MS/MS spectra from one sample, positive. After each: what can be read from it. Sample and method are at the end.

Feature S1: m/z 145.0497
**major, >25%** 71.0495 [C4H7O+ loss of C2H2O3], 99.0441 [C5H7O2+ loss of CH2O2], 127.0390 [C6H7O3+ loss of H2O], 145.0497 [C6H9O4+ (precursor)]
**minor, <25%** 53.0391 [C4H5+ loss of C2H4O4], 55.0548 [C4H7+ loss of C2H2O4], 57.0340 [C3H5O+ loss of C3H4O3], 69.0338 [C4H5O+ loss of C2H4O3], 81.0337 [C5H5O+ loss of CH2O2 + H2O], 83.0493 [C5H7O+ loss of CH2O3], 84.9599, 85.0286 [C4H5O2+ loss of C2H4O2], 98.0601, 100.0474, 100.0756, 100.1121, 109.0285 [C6H5O2+ loss of 2 H2O], 122.0193
Assignment: Ion formula C6H9O4+; adduct and structure open. Estimated probability 1.00. It comes off at 3 s.

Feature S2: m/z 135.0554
**major, >25%** 107.0605 [C6H7N2+ loss of CO], 135.0553 [C7H7N2O+ (precursor)]
**minor, <25%** 55.9349, 59.0496, 73.0651, 80.0497 [C5H6N+ loss of C2HNO], 90.9478, 91.0544, 106.0527, 106.9920, 108.0444, 108.0637, 108.0808, 109.0761, 117.0547, 125.0026
Assignment: Ion formula C7H7N2O+; adduct and structure open. Estimated probability 1.00. It comes off at 3 s.

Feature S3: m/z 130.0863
**major, >25%** 57.0340 [C3H5O+ loss of C3H7NO], 83.0494 [C5H7O+ loss of CH5NO], 84.0810 [C5H10N+ loss of CH2O2], 88.9527, 102.0914 [C5H12NO+ loss of CO], 107.9505, 112.0758 [C6H10NO+ loss of H2O], 130.0864 [C6H12NO2+ (precursor)]
**minor, <25%** 55.0548 [C4H7+ loss of C2H5NO2], 67.0546 [C5H7+ loss of CH5NO2], 84.0446 [C4H6NO+ loss of C2H6O], 85.0650 [C5H9O+ loss of CH3NO], 88.0758 [C4H10NO+ loss of C2H2O], 89.9399, 97.0077, 101.0598 [C5H9O2+ loss of CH3N], 112.1121, 125.9612
Assignment: Ion formula C6H12NO2+; adduct and structure open. Estimated probability 0.97. It comes off at 5 s.

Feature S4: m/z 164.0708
**major, >25%** 164.0708 [C9H10NO2+ (precursor)]
**minor, <25%** 69.0339 [C4H5O+ loss of C5H5NO], 75.0444 [C3H7O2+ loss of C6H3N], 80.0497 [C5H6N+ loss of C4H4O2], 85.0286 [C4H5O2+ loss of C5H5N], 94.0652 [C6H8N+ loss of C3H2O2], 99.0441 [C5H7O2+ loss of C4H3N], 101.0598, 108.0809 [C7H10N+ loss of C2O2], 117.0547, 118.0652 [C8H8N+ loss of CH2O2], 120.0809 [C8H10N+ loss of CO2], 122.0602 [C7H8NO+ loss of C2H2O], 123.0554, 129.0547, 136.0756 [C8H10NO+ loss of CO], 137.0712, 137.1074
Assignment: Ion formula C9H10NO2+; adduct and structure open. Estimated probability 0.98. It comes off at 9 s.

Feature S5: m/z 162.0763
**major, >25%** 61.0289 [C2H5O2+], 69.0339 [C4H5O+ loss of C2H7NO3], 73.0287 [C3H5O2+ loss of C3H7NO2], 74.0603 [C3H8NO+ loss of C3H4O3], 84.9599, 85.0286 [C4H5O2+ loss of C2H7NO2], 99.0442 [C5H7O2+ loss of CH5NO2], 116.0707 [C5H10NO2+ loss of CH2O2], 117.0547 [C5H9O3+ loss of CH3NO], 134.0601, 134.0811 [C5H12NO3+ loss of CO], 145.0761, 162.0758 [C6H12NO4+ (precursor)]
**minor, <25%** 91.0391 [C3H7O3+ loss of C3H5NO], 98.0602 [C5H8NO+ loss of CH2O2 + H2O], 135.0920, 144.0657 [C6H10NO3+ loss of H2O], 146.0602
Assignment: Ion formula C6H12NO4+; adduct and structure open. Estimated probability 1.00. It comes off at 9 s.

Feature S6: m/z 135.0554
**major, >25%** 107.0605 [C6H7N2+ loss of CO], 135.0554 [C7H7N2O+ (precursor)]
**minor, <25%** 59.0496, 71.0495, 73.0652, 80.0497 [C5H6N+ loss of C2HNO], 91.0543, 94.0653, 97.0078, 106.0526, 106.9921, 108.0637, 108.0808, 109.0760
Assignment: Ion formula C7H7N2O+; adduct and structure open. Estimated probability 1.00. It comes off at 14 s.

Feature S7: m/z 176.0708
**major, >25%** 80.0497 [C5H6N+ loss of C5H4O2], 81.0337 [C5H5O+ loss of C5H5NO], 148.0758 [C9H10NO+ loss of CO], 176.0708 [C10H10NO2+ (precursor)]
**minor, <25%** 68.0498 [C4H6N+], 94.0289 [C5H4NO+ loss of C5H6O], 95.0856, 105.0700 [C8H9+ loss of C2HNO2], 108.0444 [C6H6NO+ loss of C4H4O], 109.0284 [C6H5O2+ loss of C4H5N], 111.0442 [C6H7O2+ loss of C4H3N], 120.0809 [C8H10N+ loss of C2O2], 125.0028, 126.0551 [C6H8NO2+ loss of C4H2], 130.0651 [C9H8N+ loss of CH2O2], 135.0554, 149.0237, 149.0711
Assignment: Tentative composition C10H10NO2+. Estimated probability 0.64. It comes off at 17 s.

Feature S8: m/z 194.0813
**major, >25%** 80.0497 [C5H6N+], 89.0599 [C4H9O2+], 98.0602 [C5H8NO+ loss of C5H4O2], 127.0392 [C6H7O3+ loss of C4H5N], 148.0759 [C9H10NO+ loss of CH2O2], 176.0710 [C10H10NO2+ loss of H2O], 194.0814 [C10H12NO3+ (precursor)]
**minor, <25%** 81.0337 [C5H5O+], 108.0445 [C6H6NO+ loss of C4H6O2], 111.0441 [C6H7O2+ loss of C4H5NO], 121.0285 [C7H5O2+ loss of C3H7NO], 126.0551 [C6H8NO2+ loss of C4H4O], 134.0602 [C8H8NO+ loss of C2H4O2], 135.0442 [C8H7O2+ loss of C2H5NO], 148.0395 [C8H6NO2+ loss of C2H6O], 149.0599 [C9H9O2+ loss of CH3NO], 150.0914 [C9H12NO+ loss of CO2], 178.0863
Assignment: Ion formula C10H12NO3+; adduct and structure open. Estimated probability 0.99. It comes off at 18 s.

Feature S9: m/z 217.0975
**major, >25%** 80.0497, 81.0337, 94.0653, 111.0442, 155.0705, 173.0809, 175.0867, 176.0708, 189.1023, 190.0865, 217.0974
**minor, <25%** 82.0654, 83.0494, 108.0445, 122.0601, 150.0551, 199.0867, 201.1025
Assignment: Unassigned. It comes off at 22 s.

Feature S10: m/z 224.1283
**major, >25%** 93.0700 [C7H9+], 121.0649 [C8H9O+], 165.0549 [C9H9O3+ loss of C3H9N], 200.9724, 224.1284 [C12H18NO3+ (precursor)]
**minor, <25%** 58.0656 [C3H8N+], 79.0545 [C6H7+], 81.0336 [C5H5O+], 81.0700 [C6H9+], 111.0441 [C6H7O2+], 123.0806 [C8H11O+], 127.0390 [C6H7O3+ loss of C6H11N], 149.0237, 155.9750, 177.9564, 178.0865 [C10H12NO2+ loss of C2H6O], 179.1067 [C11H15O2+ loss of CH3NO], 207.1020 [C12H15O3+ loss of NH3]
Assignment: Ion formula C12H18NO3+; adduct and structure open. Estimated probability 1.00. It comes off at 22 s.

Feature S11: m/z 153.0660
**major, >25%** 80.0497 [C5H6N+ loss of C2H3NO2], 108.0445 [C6H6NO+ loss of CH3NO], 125.0711 [C6H9N2O+ loss of CO], 126.0551 [C6H8NO2+ loss of HCN]
**minor, <25%** 58.0656, 59.0735, 68.0498 [C4H6N+ loss of C3H3NO2], 81.0337 [C5H5O+ loss of C2H4N2O], 83.0493 [C5H7O+ loss of C2H2N2O], 96.0808, 107.0605 [C6H7N2+ loss of CH2O2], 108.0809, 109.0286 [C6H5O2+ loss of CH4N2], 130.0170, 134.0602, 135.0916, 136.0758, 153.0659 [C7H9N2O2+ (precursor)]
Assignment: Ion C7H9N2O2+, likely [M+H]+ of C7H8N2O2; structure open. Estimated probability 0.85. It comes off at 24 s.

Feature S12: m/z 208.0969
**major, >25%** 81.0338 [C5H5O+], 180.1018 [C10H14NO2+ loss of CO], 190.0863 [C11H12NO2+ loss of H2O], 208.0972 [C11H14NO3+ (precursor)]
**minor, <25%** 71.0495 [C4H7O+], 80.0497 [C5H6N+], 84.9599, 87.0443 [C4H7O2+], 94.0653 [C6H8N+], 95.0492 [C6H7O+], 111.0443 [C6H7O2+ loss of C5H7NO], 134.0965 [C9H12N+ loss of C2H2O3], 162.0916 [C10H12NO+ loss of CH2O2], 163.0870, 164.0707 [C9H10NO2+ loss of C2H4O], 166.0860 [C9H12NO2+ loss of C2H2O], 191.0816, 192.1017
Assignment: Ion formula C11H14NO3+; adduct and structure open. Estimated probability 0.98. It comes off at 28 s.

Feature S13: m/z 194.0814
**major, >25%** 58.0657 [C3H8N+], 80.0498 [C5H6N+], 89.0598 [C4H9O2+], 98.0602 [C5H8NO+ loss of C5H4O2], 121.0285 [C7H5O2+ loss of C3H7NO], 134.0600 [C8H8NO+ loss of C2H4O2], 135.0442 [C8H7O2+ loss of C2H5NO], 148.0757 [C9H10NO+ loss of CH2O2], 176.0708 [C10H10NO2+ loss of H2O], 194.0814 [C10H12NO3+ (precursor)]
**minor, <25%** 81.0338 [C5H5O+], 95.0492 [C6H7O+ loss of C4H5NO2], 111.0443 [C6H7O2+ loss of C4H5NO], 127.0389 [C6H7O3+ loss of C4H5N], 148.0392 [C8H6NO2+ loss of C2H6O], 149.0962, 150.0916 [C9H12NO+ loss of CO2], 178.0865
Assignment: Ion formula C10H12NO3+; adduct and structure open. Estimated probability 0.99. It comes off at 28 s.

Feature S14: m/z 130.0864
**major, >25%** 83.0493 [C5H7O+ loss of CH5NO], 84.0810 [C5H10N+ loss of CH2O2], 102.0915 [C5H12NO+ loss of CO], 112.0758 [C6H10NO+ loss of H2O], 130.0864 [C6H12NO2+ (precursor)]
**minor, <25%** 55.0548 [C4H7+ loss of C2H5NO2], 57.0341 [C3H5O+ loss of C3H7NO], 67.0547 [C5H7+ loss of CH5NO2], 71.0495 [C4H7O+ loss of C2H5NO], 84.0447 [C4H6NO+ loss of C2H6O], 85.0650 [C5H9O+ loss of CH3NO], 86.0602 [C4H8NO+ loss of C2H4O], 88.0758 [C4H10NO+ loss of C2H2O], 88.9528, 97.0077, 107.9505, 112.1121, 113.0598 [C6H9O2+ loss of NH3]
Assignment: Ion C6H12NO2+, likely [M+H]+ of C6H11NO2; structure open. Estimated probability 0.85. It comes off at 29 s.

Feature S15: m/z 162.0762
**major, >25%** 69.0339 [C4H5O+ loss of C2H7NO3], 73.0288 [C3H5O2+ loss of C3H7NO2], 74.0604 [C3H8NO+ loss of C3H4O3], 84.9599, 85.0286 [C4H5O2+ loss of C2H7NO2], 116.0707 [C5H10NO2+ loss of CH2O2], 117.0547 [C5H9O3+ loss of CH3NO], 134.0812 [C5H12NO3+ loss of CO], 162.0758 [C6H12NO4+ (precursor)]
**minor, <25%** 61.0289 [C2H5O2+], 75.0444 [C3H7O2+ loss of C3H5NO2], 91.0391 [C3H7O3+ loss of C3H5NO], 97.0286 [C5H5O2+ loss of CH7NO2], 99.0441 [C5H7O2+ loss of CH5NO2], 134.0602, 136.0758, 144.0656 [C6H10NO3+ loss of H2O], 145.0761
Assignment: Ion formula C6H12NO4+; adduct and structure open. Estimated probability 1.00. It comes off at 32 s.

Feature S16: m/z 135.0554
**major, >25%** 107.0605 [C6H7N2+ loss of CO], 135.0554 [C7H7N2O+ (precursor)]
**minor, <25%** 55.9349, 59.0496, 73.0652, 80.0497 [C5H6N+ loss of C2HNO], 90.9479, 91.0544, 106.0526, 106.9921, 108.0640
Assignment: Ion formula C7H7N2O+; adduct and structure open. Estimated probability 1.00. It comes off at 35 s.

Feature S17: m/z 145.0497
**major, >25%** 71.0495 [C4H7O+ loss of C2H2O3], 84.9599, 85.0286 [C4H5O2+ loss of C2H4O2], 98.0602, 99.0442 [C5H7O2+ loss of CH2O2], 100.0759, 127.0391 [C6H7O3+ loss of H2O]
**minor, <25%** 57.0340 [C3H5O+ loss of C3H4O3], 81.0338 [C5H5O+ loss of CH2O2 + H2O], 81.0701, 83.0494 [C5H7O+ loss of CH2O3], 84.0447, 86.0602, 102.0551, 102.9704, 109.0287 [C6H5O2+ loss of 2 H2O], 128.1070, 145.0497 [C6H9O4+ (precursor)]
Assignment: Ion formula C6H9O4+; adduct and structure open. Estimated probability 1.00. It comes off at 38 s.

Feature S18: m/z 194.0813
**major, >25%** 80.0497 [C5H6N+], 89.0600 [C4H9O2+], 98.0601 [C5H8NO+ loss of C5H4O2], 135.0442 [C8H7O2+ loss of C2H5NO], 176.0709 [C10H10NO2+ loss of H2O], 194.0815 [C10H12NO3+ (precursor)]
**minor, <25%** 58.0656 [C3H8N+], 81.0337 [C5H5O+], 82.0653 [C5H8N+], 86.0602 [C4H8NO+], 121.0285 [C7H5O2+ loss of C3H7NO], 134.0601 [C8H8NO+ loss of C2H4O2], 136.0757 [C8H10NO+ loss of C2H2O2], 148.0757 [C9H10NO+ loss of CH2O2], 149.0597 [C9H9O2+ loss of CH3NO], 150.0914 [C9H12NO+ loss of CO2], 166.0864 [C9H12NO2+ loss of CO], 176.1072
Assignment: Ion formula C10H12NO3+; adduct and structure open. Estimated probability 0.99. It comes off at 39 s.

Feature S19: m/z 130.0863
**major, >25%** 83.0494 [C5H7O+ loss of CH5NO], 84.0810 [C5H10N+ loss of CH2O2], 85.0649 [C5H9O+ loss of CH3NO], 88.9528, 102.0915 [C5H12NO+ loss of CO], 112.0758 [C6H10NO+ loss of H2O], 112.1122, 130.0864 [C6H12NO2+ (precursor)]
**minor, <25%** 55.0548 [C4H7+ loss of C2H5NO2], 67.0547 [C5H7+ loss of CH5NO2], 71.0496 [C4H7O+ loss of C2H5NO], 84.0446 [C4H6NO+ loss of C2H6O], 84.9599, 86.0602 [C4H8NO+ loss of C2H4O], 88.0759 [C4H10NO+ loss of C2H2O], 97.0077, 107.9504, 111.0442
Assignment: Ion formula C6H12NO2+; adduct and structure open. Estimated probability 0.97. It comes off at 39 s.

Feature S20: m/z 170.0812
**major, >25%** 81.0702 [C6H9+ loss of C2H3NO3], 83.0493 [C5H7O+ loss of C3H5NO2], 84.9599, 95.0856 [C7H11+ loss of CHNO3], 107.0856, 109.0649 [C7H9O+ loss of CH3NO2], 111.0442 [C6H7O2+ loss of C2H5NO], 111.0807 [C7H11O+ loss of CHNO2], 125.0595 [C7H9O2+ loss of CH3NO], 125.0963, 126.0551 [C6H8NO2+ loss of C2H4O], 128.0707 [C6H10NO2+ loss of C2H2O], 130.9666, 148.9771, 151.0869, 152.0710 [C8H10NO2+ loss of H2O], 153.0912, 170.0813 [C8H12NO3+ (precursor)]
Assignment: Ion formula C8H12NO3+; adduct and structure open. Estimated probability 1.00. It comes off at 42 s.

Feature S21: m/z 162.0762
**major, >25%** 61.0289 [C2H5O2+], 69.0339 [C4H5O+ loss of C2H7NO3], 73.0288 [C3H5O2+ loss of C3H7NO2], 74.0604 [C3H8NO+ loss of C3H4O3], 84.9599, 85.0286 [C4H5O2+ loss of C2H7NO2], 99.0442 [C5H7O2+ loss of CH5NO2], 116.0708 [C5H10NO2+ loss of CH2O2], 117.0547 [C5H9O3+ loss of CH3NO], 134.0602, 134.0813 [C5H12NO3+ loss of CO], 136.0759, 144.0654 [C6H10NO3+ loss of H2O], 145.0761, 162.0757 [C6H12NO4+ (precursor)]
**minor, <25%** 83.0494 [C5H7O+ loss of CH5NO3], 98.0601 [C5H8NO+ loss of CH2O2 + H2O], 127.0755
Assignment: Ion formula C6H12NO4+; adduct and structure open. Estimated probability 0.97. It comes off at 43 s.

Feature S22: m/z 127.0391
**major, >25%** 127.0391 [C6H7O3+ (precursor)]
**minor, <25%** 80.0497, 81.0337 [C5H5O+ loss of CH2O2], 84.0446, 84.9599, 108.0445, 109.0285 [C6H5O2+ loss of H2O], 110.0319
Assignment: Ion formula C6H7O3+; adduct and structure open. Estimated probability 0.98. It comes off at 44 s.

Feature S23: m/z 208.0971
**major, >25%** 81.0337 [C5H5O+], 180.1019 [C10H14NO2+ loss of CO], 190.0864 [C11H12NO2+ loss of H2O], 208.0969 [C11H14NO3+ (precursor)]
**minor, <25%** 83.0495 [C5H7O+], 94.0652 [C6H8N+], 95.0494 [C6H7O+], 99.0441 [C5H7O2+], 105.0700 [C8H9+], 108.0444 [C6H6NO+], 111.0442 [C6H7O2+ loss of C5H7NO], 112.0393 [C5H6NO2+ loss of C6H8O], 134.0965 [C9H12N+ loss of C2H2O3], 135.0806 [C9H11O+ loss of C2H3NO2], 162.0916 [C10H12NO+ loss of CH2O2], 163.0867, 164.0708 [C9H10NO2+ loss of C2H4O], 191.0816
Assignment: Ion formula C11H14NO3+; adduct and structure open. Estimated probability 0.98. It comes off at 46 s.

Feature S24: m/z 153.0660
**major, >25%** 108.0445 [C6H6NO+ loss of CH3NO], 125.0711 [C6H9N2O+ loss of CO], 126.0551 [C6H8NO2+ loss of HCN]
**minor, <25%** 58.0657, 59.0735, 68.0499 [C4H6N+ loss of C3H3NO2], 80.0498 [C5H6N+ loss of C2H3NO2], 81.0338 [C5H5O+ loss of C2H4N2O], 96.0809, 107.0606 [C6H7N2+ loss of CH2O2], 108.0809, 109.0287 [C6H5O2+ loss of CH4N2], 126.0915, 130.0170, 135.0554 [C7H7N2O+ loss of H2O], 135.0917, 136.0759, 153.0660 [C7H9N2O2+ (precursor)]
Assignment: Ion C7H9N2O2+, likely [M+H]+ of C7H8N2O2; structure open. Estimated probability 0.85. It comes off at 48 s.

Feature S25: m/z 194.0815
**major, >25%** 80.0497 [C5H6N+], 89.0598 [C4H9O2+], 98.0600 [C5H8NO+ loss of C5H4O2], 135.0442 [C8H7O2+ loss of C2H5NO], 176.0706 [C10H10NO2+ loss of H2O], 194.0814 [C10H12NO3+ (precursor)]
**minor, <25%** 58.0657 [C3H8N+], 69.0338 [C4H5O+], 121.0287 [C7H5O2+ loss of C3H7NO], 127.0391 [C6H7O3+ loss of C4H5N], 148.0394 [C8H6NO2+ loss of C2H6O], 148.0757 [C9H10NO+ loss of CH2O2], 150.0916 [C9H12NO+ loss of CO2], 152.0710 [C8H10NO2+ loss of C2H2O], 166.0866 [C9H12NO2+ loss of CO], 176.1074, 177.0911, 177.1027
Assignment: Ion formula C10H12NO3+; adduct and structure open. Estimated probability 0.99. It comes off at 49 s.

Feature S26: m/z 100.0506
**major, >25%** 55.0548, 73.0400 [C2H5N2O+ loss of HCN], 100.0506 [C3H6N3O+ (precursor)]
**minor, <25%** 56.0500, 56.9654, 57.0453 [C2H5N2+ loss of HNCO], 57.0705, 58.0293 [C2H4NO+ loss of CH2N2], 58.0657, 59.0497, 60.0449 [C2H6NO+ loss of CN2], 71.0495, 72.0447, 79.0182, 82.0653, 83.0241 [C3H3N2O+ loss of NH3], 83.0494, 88.0044
Assignment: Ion C3H6N3O+, likely [M+H]+ of C3H5N3O; structure open. Estimated probability 0.96. It comes off at 52 s.
Structure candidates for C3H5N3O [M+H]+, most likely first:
cyanomethylurea, N#CCNC(N)=O (0.12)
5-amino-1H-imidazol-4-ol, Nc1[nH]cnc1O (0.07)
N=C1OC(=N)C1N (in silico) (0.06)
4-amino-1,3-dihydroimidazol-2-one, Nc1c[nH]c(=O)[nH]1 (0.05)
2,5-dihydro-1H-1,3,5-triazin-6-one, O=C1NC=NCN1 (0.05)
other (0.65)

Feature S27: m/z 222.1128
**major, >25%** 58.0656 [C3H8N+], 119.0494 [C8H7O+], 149.0235 [C8H5O3+ loss of C4H11N], 165.0549 [C9H9O3+ loss of C3H7N], 222.1129 [C12H16NO3+ (precursor)]
**minor, <25%** 81.0337 [C5H5O+], 93.0700 [C7H9+], 111.0442 [C6H7O2+], 121.0648 [C8H9O+], 126.0551 [C6H8NO2+ loss of C6H8O], 163.0389 [C9H7O3+ loss of C3H9N], 164.0712 [C9H10NO2+ loss of C3H6O], 176.1069 [C11H14NO+ loss of CH2O2], 177.0550 [C10H9O3+ loss of C2H7N], 178.0865 [C10H12NO2+ loss of C2H4O], 178.1228 [C11H16NO+ loss of CO2], 200.9725, 206.0813 [C11H12NO3+ loss of CH4]
Assignment: Ion formula C12H16NO3+; adduct and structure open. Estimated probability 0.98. It comes off at 54 s.

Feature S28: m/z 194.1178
**major, >25%** 135.0442 [C8H7O2+ loss of C3H9N], 194.1177 [C11H16NO2+ (precursor)]
**minor, <25%** 58.0657 [C3H8N+], 80.0497 [C5H6N+], 89.0598, 98.0601 [C5H8NO+ loss of C6H8O], 126.0551 [C6H8NO2+ loss of C5H8], 127.0390, 133.0862, 134.0601 [C8H8NO+ loss of C3H8O], 136.0759 [C8H10NO+ loss of C3H6O], 148.0758 [C9H10NO+ loss of C2H6O], 149.0599 [C9H9O2+ loss of C2H7N], 149.0963 [C10H13O+ loss of CH3NO], 150.0916 [C9H12NO+ loss of C2H4O], 152.0708 [C8H10NO2+ loss of C3H6], 176.0710, 178.0866 [C10H12NO2+ loss of CH4]
Assignment: Ion formula C11H16NO2+; adduct and structure open. Estimated probability 0.94. It comes off at 54 s.

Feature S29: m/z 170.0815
**major, >25%** 81.0702 [C6H9+ loss of C2H3NO3], 83.0493 [C5H7O+ loss of C3H5NO2], 83.0858 [C6H11+ loss of C2HNO3], 84.9599, 88.9527, 93.0700 [C7H9+ loss of CH3NO3], 107.0856, 109.0650 [C7H9O+ loss of CH3NO2], 111.0442 [C6H7O2+ loss of C2H5NO], 111.0806 [C7H11O+ loss of CHNO2], 123.0807, 124.0758 [C7H10NO+ loss of CH2O2], 126.0552 [C6H8NO2+ loss of C2H4O], 128.0708 [C6H10NO2+ loss of C2H2O], 130.9668, 151.0868, 152.0709 [C8H10NO2+ loss of H2O], 170.0817 [C8H12NO3+ (precursor)]
Assignment: Ion formula C8H12NO3+; adduct and structure open. Estimated probability 1.00. It comes off at 56 s.

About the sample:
Instrument: Q Exactive
Method: solvent blank
Run type: blank
MassIVE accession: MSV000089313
